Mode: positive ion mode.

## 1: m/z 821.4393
155.0815[14] <C7H11N2O2+>
169.1334[58] <C9H17N2O+>
197.1285[10] <C10H17N2O2+>
215.1391[100] <C10H19N2O3+>
216.1421[11]
272.1602[39]
310.2118[8]
338.1339[36]
367.2334[11]
385.2437[32]
386.2469[7]
409.2078[43]
410.2103[9]
437.2031[83]
438.2062[21]
522.2919[7]
550.2866[41]
551.2885[13]
581.3645[22]
582.3674[7]
607.3076[30]
608.3105[11]
Result: C38H61N8O12+; most likely C38H60N8O12 as [M+H]+. No structure assigned. Class: Polypeptides. Estimated probability 0.93. Retention time: 3.7 min.
Possible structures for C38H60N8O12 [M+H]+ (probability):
- CC(C)CC(NC(=O)C(NC(=O)C1CCCN1C(=O)C(CCC(=O)O)NC(=O)C1CCC(=O)N1)C(C)C)C(=O)NCC(=O)N1CCCC1C(=O)NC(C(=O)O)C(C)C (in silico) 0.20
- something else 0.80

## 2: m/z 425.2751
86.0961[5] <C5H12N+>
98.0605[9] <C5H8NO+>
116.0703[23] <C5H10NO2+>
126.0554[7] <C6H8NO2+>
155.0806[4] <C7H11N2O2+>
155.1549[3]
169.1334[86] <C9H17N2O+>
170.1359[9]
183.1488[69] <C10H19N2O+>
184.1520[7]
197.1281[46] <C10H17N2O2+>
198.1307[6]
211.1440[100] <C11H19N2O2+>
212.1465[11]
215.1385[25] <C10H19N2O3+>
284.1228[5] <C12H18N3O5+>
310.2104[19] <C16H28N3O3+>
312.1913[9] <C15H26N3O4+>
425.2740[7] <C21H37N4O5+ (precursor)>
Result: C21H37N4O5+; most likely C21H36N4O5 as [M+H]+. No structure assigned. Estimated probability 0.99. Retention time: 3.2 min.
Possible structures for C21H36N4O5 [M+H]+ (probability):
- CC(C)CC(N)C(=O)N1CCCC1C(=O)NC(C(=O)N1CCCC1C(=O)O)C(C)C (in silico) 0.14
- CCC(C)C(N)C(=O)N1CCCC1C(=O)NC(C(=O)N1CCCC1C(=O)O)C(C)C (in silico) 0.04
- something else 0.82

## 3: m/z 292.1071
118.0654[10] <C8H8N+>
120.0451[11] <C7H6NO+>
128.0481[9] <C9H6N+>
132.0439[57] <C8H6NO+>
133.0480[6]
144.0441[25] <C9H6NO+>
146.0601[35] <C9H8NO+>
147.0562[15] <C8H7N2O+>
160.0634[100]
161.0690[58]
162.0553[14] <C9H8NO2+>
171.0542[7] <C10H7N2O+>
199.0484[10] <C11H7N2O2+>
233.0711[10] <C15H9N2O+>
247.0860[83] <C16H11N2O+>
248.0880[10]
257.0933[7]
264.1128[38] <C16H14N3O+>
265.1164[9]
274.0968[69] <C17H12N3O+>
275.0975[19]
292.1079[33] <C17H14N3O2+ (precursor)>
Result: C17H14N3O2+; most likely C17H13N3O2 as [M+H]+. No structure assigned. Estimated probability 0.99. Retention time: 4.1 min.

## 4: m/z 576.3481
110.0715[28] <C5H8N3+>
116.0697[19]
178.1337[14] <C10H16N3+>
183.1486[100] <C10H19N2O+>
184.1521[14]
211.1434[75] <C11H19N2O2+>
212.1471[18]
215.1383[8] <C10H19N2O3+>
217.1323[24]
223.1549[60]
224.1586[10]
229.1534[18] <C11H21N2O3+>
233.1492[11]
245.1274[18]
251.1500[54]
252.1520[8]
326.2065[30]
330.2010[23]
331.2056[8]
461.2874[9]
462.2320[15] <C22H32N5O6+>
576.3439[15] <C28H46N7O6+ (precursor)>
Result: C28H46N7O6+; most likely C28H45N7O6 as [M+H]+. No structure assigned. Class: Polypeptides. Estimated probability 0.96. Retention time: 3.4 min.
Possible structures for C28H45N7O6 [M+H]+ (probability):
- CC(C)CC(NC(=O)C1CCCN1C(=O)C(CC(C)C)NC(=O)C(N)Cc1cnc[nH]1)C(=O)N1CCCC1C(=O)O 0.13
- CCC(C)C(NC(=O)C1CCCN1C(=O)C(NC(=O)C(N)Cc1cnc[nH]1)C(C)CC)C(=O)N1CCCC1C(=O)O (in silico) 0.04
- CCC(C)C(NC(=O)C(N)Cc1cnc[nH]1)C(=O)N1CCCC1C(=O)NC(CC(C)C)C(=O)N1CCCC1C(=O)O (in silico) 0.03
- something else 0.80

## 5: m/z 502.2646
84.0805[11] <C5H10N+>
116.0703[44] <C5H10NO2+>
120.0804[47] <C8H10N+>
129.1018[100] <C6H13N2O+>
139.0864[12] <C7H11N2O+>
217.1189[20] <C9H17N2O4+>
222.1234[32] <C11H16N3O2+>
231.1487[14] <C14H19N2O+>
240.1341[92] <C11H18N3O3+>
241.1361[12]
263.1372[43]
304.1642[15]
314.1711[11] <C14H24N3O5+>
346.1498[11] <C16H20N5O4+>
359.2068[23] <C19H27N4O3+>
363.1766[10] <C20H27O6+>
369.1910[49] <C20H25N4O3+>
370.1941[12]
387.2006[76] <C20H27N4O4+>
388.2046[25]
474.2051[15]
502.2593[11]
Result: C25H36N5O6+; most likely C25H35N5O6 as [M+H]+. No structure assigned. Estimated probability 0.98. Retention time: 3.2 min.

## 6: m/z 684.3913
86.0970[6] <C5H12N+>
129.1011[6]
169.1317[5]
183.1493[6] <C10H19N2O+>
185.1631[5]
197.1301[5] <C10H17N2O2+>
211.1450[5] <C11H19N2O2+>
213.0854[11]
215.1388[20] <C10H19N2O3+>
216.1403[5]
217.1194[5]
226.1154[5] <C5H16N5O5+>
229.1532[5] <C11H21N2O3+>
230.1129[94]
231.1153[10]
243.1335[100]
244.1332[19]
329.1809[10]
356.2161[40]
357.2196[11]
427.2888[7]
455.2849[9]
Result: C31H54N7O10+; most likely C31H53N7O10 as [M+H]+. No structure assigned. Class: Carboxylic acids and derivatives. Estimated probability 0.92. Retention time: 3.3 min.

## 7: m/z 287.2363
95.0820[20]
105.0688[14] <C8H9+>
107.0881[22]
109.0998[20] <C8H13+>
119.0866[14] <C9H11+>
121.1005[26] <C9H13+>
123.0820[29] <C8H11O+>
135.0804[35] <C9H11O+>
135.1153[15] <C10H15+>
145.0982[16]
165.1276[18] <C11H17O+>
170.1105[15]
173.1299[26]
175.1102[15] <C12H15O+>
177.1273[18] <C12H17O+>
185.1322[14] <C14H17+>
199.1448[15]
227.1752[15]
243.2057[17]
269.2274[29] <C20H29+>
285.2195[21]
287.2357[100] <C20H31O+ (precursor)>
Result: Ion formula C20H31O+; adduct and structure open. Estimated probability 0.99. Retention time: 8.3 min.

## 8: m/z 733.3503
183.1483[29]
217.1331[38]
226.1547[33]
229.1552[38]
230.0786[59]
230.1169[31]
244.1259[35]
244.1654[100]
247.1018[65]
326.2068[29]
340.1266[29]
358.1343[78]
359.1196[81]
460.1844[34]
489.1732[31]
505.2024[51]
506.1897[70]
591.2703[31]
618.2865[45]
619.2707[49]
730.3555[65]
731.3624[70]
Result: Unknown. Retention time: 3.5 min.

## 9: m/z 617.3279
120.0801[16] <C8H10N+>
127.0868[20] <C6H11N2O+>
133.0618[13] <C4H9N2O3+>
155.0806[41] <C7H11N2O2+>
167.0817[19] <C8H11N2O2+>
183.1490[62] <C10H19N2O+>
195.0765[16] <C9H11N2O3+>
211.1443[41] <C11H19N2O2+>
217.1332[100] <C13H17N2O+>
218.1369[11]
229.1552[11] <C11H21N2O3+>
244.0927[49] <C9H14N3O5+>
245.1279[24] <C14H17N2O2+>
259.0742[28]
263.1354[18] <C9H19N4O5+>
284.1391[13] <C16H18N3O2+>
316.1847[51]
317.1899[12]
356.1248[15] <C18H18N3O5+>
360.1909[19]
391.1619[16]
540.0031[14]
Result: C30H45N6O8+; most likely C30H44N6O8 as [M+H]+. No structure assigned. Class: Polypeptides. Estimated probability 0.94. Retention time: 3.5 min.

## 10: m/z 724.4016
155.0819[20] <C7H11N2O2+>
183.1493[29] <C10H19N2O+>
211.1437[17] <C11H19N2O2+>
217.1333[16] <C13H17N2O+>
240.1707[8] <C12H22N3O2+>
245.1279[18] <C14H17N2O2+>
252.1340[24] <C12H18N3O3+>
268.1647[8]
326.2065[10]
337.2227[74]
338.2252[15]
365.2180[90]
366.2207[22]
383.2275[5]
399.2014[7]
480.2812[100]
481.2842[24]
581.3429[5]
609.3380[18]
610.3408[8]
627.3467[7]
724.4020[45] <C37H54N7O8+ (precursor)>
Result: C37H54N7O8+; most likely C37H53N7O8 as [M+H]+. No structure assigned. Class: Polypeptides. Estimated probability 0.99. Retention time: 3.7 min.
Possible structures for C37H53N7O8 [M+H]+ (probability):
- CCC(C)C(NC(=O)C1CCCN1C(=O)CNC(=O)C1CCCN1C(=O)C(Cc1ccccc1)NC(=O)C1CCCN1)C(=O)N1CCCC1C(=O)O (in silico) 0.15
- CC(C)CC(NC(=O)C1CCCN1C(=O)CNC(=O)C1CCCN1C(=O)C(Cc1ccccc1)NC(=O)C1CCCN1)C(=O)N1CCCC1C(=O)O (in silico) 0.03
- something else 0.82

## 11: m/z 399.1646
167.0609[22] <C11H7N2+>
168.0595[4]
185.0703[23] <C11H9N2O+>
195.0529[5]
213.0647[15] <C12H9N2O2+>
248.1169[15] <C16H14N3+>
266.1278[100] <C16H16N3O+>
267.1317[11]
268.1294[3]
294.1306[3]
Result: C20H23N4O5+; most likely C20H22N4O5 as [M+H]+. No structure assigned. Estimated probability 0.96. Retention time: 5.0 min.
Possible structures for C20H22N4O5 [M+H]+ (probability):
- CC(C)C(NC(=O)c1cc2c(cn1)[nH]c1ccccc12)C(=O)NC(CO)C(=O)O (in silico) 0.20
- something else 0.80

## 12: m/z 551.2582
147.0755[7] <C5H11N2O3+>
167.0588[4] <C11H7N2+>
185.0720[7] <C11H9N2O+>
195.0575[5] <C12H7N2O+>
213.0653[8] <C12H9N2O2+>
227.1048[4]
244.1285[14] <C10H18N3O4+>
280.1437[100]
281.1458[28]
308.1379[29]
309.1389[8]
Result: C28H35N6O6+; most likely C28H34N6O6 as [M+H]+. No structure assigned. Class: Carboxylic acids and derivatives. Estimated probability 0.93. Retention time: 5.1 min.

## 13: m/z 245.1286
98.0594[7] <C5H8NO+>
103.0542[14] <C8H7+>
105.0702[3]
112.0269[4]
120.0808[63] <C8H10N+>
121.0840[6]
125.0723[5] <C6H9N2O+>
126.0781[5]
131.0493[4]
137.0704[4] <C7H9N2O+>
148.0756[5] <C9H10NO+>
153.0670[16] <C7H9N2O2+>
154.0739[100]
155.0763[9]
170.0956[3]
172.1116[26] <C12H14N+>
173.1145[4]
217.1332[8] <C13H17N2O+>
218.1355[4]
245.1274[12] <C14H17N2O2+ (precursor)>
Result: Ion formula C14H17N2O2+; adduct and structure open. Class: Carboxylic acids and derivatives. May be an in-source fragment. Estimated probability 1.00. Retention time: 3.2 min.

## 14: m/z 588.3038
120.0808[4] <C8H10N+>
183.1131[4] <C9H15N2O2+>
199.1083[40] <C9H15N2O3+>
200.1111[5]
217.1338[37] <C13H17N2O+>
218.1362[5]
227.1031[65] <C10H15N2O4+>
228.1052[7]
229.1184[25] <C10H17N2O4+>
230.1199[3]
245.1274[17]
247.1287[12] <C10H19N2O5+>
326.1704[5]
344.1825[100]
345.1843[16]
491.2492[8] <C24H35N4O7+>
588.3019[8] <C29H42N5O8+ (precursor)>
Result: C29H42N5O8+; most likely C29H41N5O8 as [M+H]+. No structure assigned. Class: Polypeptides. Estimated probability 0.99. Retention time: 3.5 min.
Possible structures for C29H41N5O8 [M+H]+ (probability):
- CC(C)C(NC(=O)C(CCC(=O)O)NC(=O)C1CCCN1C(=O)C(Cc1ccccc1)NC(=O)C1CCCN1)C(=O)O (in silico) 0.18
- CC(C)C(NC(=O)C(CCC(=O)O)NC(=O)C1CCCN1C(=O)C1CCCN1C(=O)C(N)Cc1ccccc1)C(=O)O (in silico) 0.03
- something else 0.79

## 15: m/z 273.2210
81.0700[17] <C6H9+>
94.0733[19]
97.0645[31] <C6H9O+>
109.1052[20]
121.0667[32] <C8H9O+>
121.0990[20]
123.0790[23] <C8H11O+>
135.0817[22] <C9H11O+>
145.0996[21] <C11H13+>
147.0825[16]
147.1167[18] <C11H15+>
149.0942[23]
149.1331[20] <C11H17+>
155.0815[16]
188.1212[34]
190.0937[24]
201.1645[37] <C15H21+>
202.1703[17]
255.2090[18] <C19H27+>
258.1988[43]
271.2057[16]
273.2197[100] <C19H29O+ (precursor)>
Result: Ion formula C19H29O+; adduct and structure open. Estimated probability 0.97. Retention time: 8.2 min.
Possible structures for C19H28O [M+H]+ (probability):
- 5a-Androst-3-en-17-one, CC12CCC3C(CCC4C=CCCC43C)C1CCC2=O 0.06
- CC1CCC2C1CCC1C2CC=C2CC(=O)CCC21C 0.04
- something else 0.90

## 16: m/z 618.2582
167.0815[16] <C8H11N2O2+>
195.0760[14] <C9H11N2O3+>
217.1336[100] <C13H17N2O+>
218.1367[16]
245.1283[23] <C14H17N2O2+>
246.1289[5]
259.0743[31]
263.1386[7] <C14H19N2O3+>
328.1315[8]
331.9529[5]
351.9608[6]
356.1267[10]
360.1916[13]
393.9698[13]
413.9776[7]
415.9712[11]
455.9880[14]
475.2009[11]
475.9913[15]
477.9884[18]
540.0040[50]
558.0154[18]
Result: C29H40N5O8S+; most likely C29H39N5O8S as [M+H]+. No structure assigned. Class: Polypeptides. Estimated probability 0.98. Retention time: 3.4 min.
Possible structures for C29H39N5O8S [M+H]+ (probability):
- CS(=O)CCC(NC(=O)C1CCC(=O)N1)C(=O)N1CCCC1C(=O)NC(Cc1ccccc1)C(=O)N1CCCC1C(=O)O (in silico) 0.20
- something else 0.80

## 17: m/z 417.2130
116.0705[16] <C5H10NO2+>
120.0807[21] <C8H10N+>
127.0869[100] <C6H11N2O+>
128.0895[6]
155.0818[80] <C7H11N2O2+>
156.0850[6]
217.1328[8] <C13H17N2O+>
245.1266[4]
263.1380[7]
274.1537[6] <C15H20N3O2+>
302.1494[9] <C16H20N3O3+>
Result: C21H29N4O5+; most likely C21H28N4O5 as [M+H]+. No structure assigned. Class: Polypeptides. Estimated probability 0.97. Retention time: 3.1 min.
Possible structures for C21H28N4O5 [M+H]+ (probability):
- NCC(=O)N1CCCC1C(=O)NC(Cc1ccccc1)C(=O)N1CCCC1C(=O)O (in silico) 0.21
- something else 0.79

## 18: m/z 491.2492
102.0552[5] <C4H8NO2+>
116.0711[10] <C5H10NO2+>
120.0812[6] <C8H10N+>
136.0756[20] <C8H10NO+>
166.0864[9] <C9H12NO2+>
181.0962[10] <C9H13N2O2+>
183.1483[19] <C10H19N2O+>
199.1069[6] <C9H15N2O3+>
201.1229[24] <C9H17N2O3+>
211.1443[21] <C11H19N2O2+>
217.1334[6] <C13H17N2O+>
227.1031[5] <C10H15N2O4+>
229.1176[8] <C10H17N2O4+>
233.1281[33] <C13H17N2O2+>
234.1303[7]
245.1286[12] <C14H17N2O2+>
261.1226[17]
263.1385[100] <C14H19N2O3+>
264.1407[15]
279.1334[11]
374.2048[5]
376.1882[7] <C19H26N3O5+>
Result: C24H35N4O7+; most likely C24H34N4O7 as [M+H]+. No structure assigned. Class: Carboxylic acids and derivatives. Estimated probability 0.96. Retention time: 3.2 min.
Possible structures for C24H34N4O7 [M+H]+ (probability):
- CCC(C)C(NC(=O)C(N)CC(=O)O)C(=O)N1CCCC1C(=O)NC(Cc1ccccc1)C(=O)O 0.14
- CC(C)C(NC(=O)C(N)CCC(=O)O)C(=O)N1CCCC1C(=O)NC(Cc1ccccc1)C(=O)O (in silico) 0.12
- something else 0.74

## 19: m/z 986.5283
183.1515[12]
211.1426[14]
217.1333[18] <C13H17N2O+>
229.1550[21] <C11H21N2O3+>
245.1236[16]
263.1400[22] <C14H19N2O3+>
326.2079[14]
337.2212[37]
360.1907[15]
365.2171[62]
366.2168[15]
383.2253[13]
399.2004[17]
480.2799[100]
481.2827[19]
482.2873[18]
609.3282[15]
724.4012[32]
725.4025[12]
871.4614[12] <C47H63N6O10+>
871.5002[16]
986.5292[79] <C51H72N9O11+ (precursor)>
Result: C51H72N9O11+; most likely C51H71N9O11 as [M+H]+. No structure assigned. Class: Carboxylic acids and derivatives. Estimated probability 0.93. Retention time: 4.2 min.
Possible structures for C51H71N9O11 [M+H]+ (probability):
- CCC(C)C(NC(=O)C1CCCN1C(=O)CNC(=O)C1CCCN1C(=O)C(Cc1ccccc1)NC(=O)C1CCCN1C(=O)C(Cc1ccc(O)cc1)NC(=O)C(N)C(C)C)C(=O)N1CCCC1C(=O)O 0.52
- CC(C)CC(NC(=O)C1CCCN1C(=O)CNC(=O)C1CCCN1C(=O)C(Cc1ccccc1)NC(=O)C1CCCN1C(=O)C(Cc1ccc(O)cc1)NC(=O)C(N)C(C)C)C(=O)N1CCCC1C(=O)O (in silico) 0.03
- something else 0.45

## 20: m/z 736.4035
116.0713[18] <C5H10NO2+>
132.0808[21] <C9H10N+>
183.1483[23] <C10H19N2O+>
201.1379[84] <C13H17N2+>
211.1437[25] <C11H19N2O2+>
213.1227[82] <C10H17N2O3+>
229.1330[50] <C14H17N2O+>
230.1195[12]
244.1249[12] <C5H18N5O6+>
257.1281[100] <C15H17N2O2+>
258.1308[14]
326.2062[17]
349.2213[23]
377.2148[13]
411.2032[38]
412.2051[10]
492.2773[11]
593.3432[23]
594.3463[13]
621.3365[37]
622.3367[18]
736.4006[58] <C38H54N7O8+ (precursor)>
Result: C38H54N7O8+; most likely C38H53N7O8 as [M+H]+. No structure assigned. Estimated probability 0.93. Retention time: 3.9 min.

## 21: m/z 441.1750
167.0609[15] <C11H7N2+>
185.0720[18] <C11H9N2O+>
186.0713[5] <C3H12N3O6+>
195.0530[11]
195.1110[5]
202.1062[6]
212.0847[4]
213.0678[16]
214.0663[4]
233.0882[3]
248.1187[15] <C16H14N3+>
261.0853[4]
266.1282[100] <C16H16N3O+>
267.1292[20]
280.1433[4]
294.1220[9] <C17H16N3O2+>
296.1050[9]
314.1396[4]
Result: C22H25N4O6+; most likely C22H24N4O6 as [M+H]+. No structure assigned. Class: Carboxylic acids and derivatives. Estimated probability 0.95. Retention time: 5.0 min.
Possible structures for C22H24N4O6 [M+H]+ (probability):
- CC(C)C(NC(=O)c1cc2c(cn1)[nH]c1ccccc12)C(=O)NC(CCC(=O)O)C(=O)O (in silico) 0.22
- something else 0.78

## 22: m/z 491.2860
120.0808[7] <C8H10N+>
136.0760[35] <C8H10NO+>
137.0783[3]
154.0736[4]
183.1494[4]
217.1334[4]
229.1548[100] <C11H21N2O3+>
230.1573[11]
235.1441[14] <C13H19N2O2+>
245.1287[57] <C14H17N2O2+>
246.1313[12]
Result: Ion formula C25H39N4O6+; adduct and structure open. Class: Carboxylic acids and derivatives. Estimated probability 0.99. Retention time: 3.3 min.

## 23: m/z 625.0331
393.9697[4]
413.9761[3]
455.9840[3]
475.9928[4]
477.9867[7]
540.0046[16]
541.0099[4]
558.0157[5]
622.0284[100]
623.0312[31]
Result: Unassigned. Retention time: 5.4 min.

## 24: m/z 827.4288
120.0803[8] <C8H10N+>
126.0546[4] <C6H8NO2+>
167.1167[4]
209.0922[6] <C10H13N2O3+>
217.1327[10] <C13H17N2O+>
229.1552[7] <C11H21N2O3+>
245.1212[12]
326.2080[8]
342.1801[15]
358.2122[8]
427.2678[8]
428.2701[4]
440.2470[5]
455.2635[14]
456.2673[4]
472.2910[10]
486.2679[10]
555.3241[8]
583.3238[42]
584.3257[14]
585.3268[4]
827.4280[100] <C40H59N8O11+ (precursor)>
Result: C40H59N8O11+; most likely C40H58N8O11 as [M+H]+. No structure assigned. Class: Polypeptides. Estimated probability 0.94. Retention time: 3.5 min.

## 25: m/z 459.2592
98.0603[9] <C5H8NO+>
120.0801[4]
126.0545[9] <C6H8NO2+>
129.1008[7] <C6H13N2O+>
157.0979[3]
167.1161[6] <C9H15N2O+>
169.1338[27] <C9H17N2O+>
170.1355[3]
183.1495[5] <C10H19N2O+>
195.1135[5] <C10H15N2O2+>
197.0928[4] <C9H13N2O3+>
197.1284[22] <C10H17N2O2+>
200.1371[6]
217.1348[4] <C13H17N2O+>
229.1542[17] <C11H21N2O3+>
245.1274[5]
263.1389[100] <C14H19N2O3+>
264.1420[18]
360.1907[67] <C19H26N3O4+>
361.1934[13]
459.2617[4] <C24H35N4O5+ (precursor)>
Result: C24H35N4O5+; most likely C24H34N4O5 as [M+H]+. No structure assigned. Class: Polypeptides. Estimated probability 0.98. Retention time: 3.3 min.
Possible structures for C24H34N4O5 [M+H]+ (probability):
- CC(C)C(N)C(=O)N1CCCC1C(=O)N1CCCC1C(=O)NC(Cc1ccccc1)C(=O)O (in silico) 0.23
- something else 0.77

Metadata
Source given for the study: environmental samples
Mass spectrometer: maXis
Preparation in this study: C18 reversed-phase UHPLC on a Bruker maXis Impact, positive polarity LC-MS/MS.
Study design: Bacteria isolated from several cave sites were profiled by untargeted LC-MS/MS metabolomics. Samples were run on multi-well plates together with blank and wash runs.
Setting: cave
Material: bacterial isolate
Study: Cave Bacteria Metabolic Profiling
Tags: Cave Bacteria
Repository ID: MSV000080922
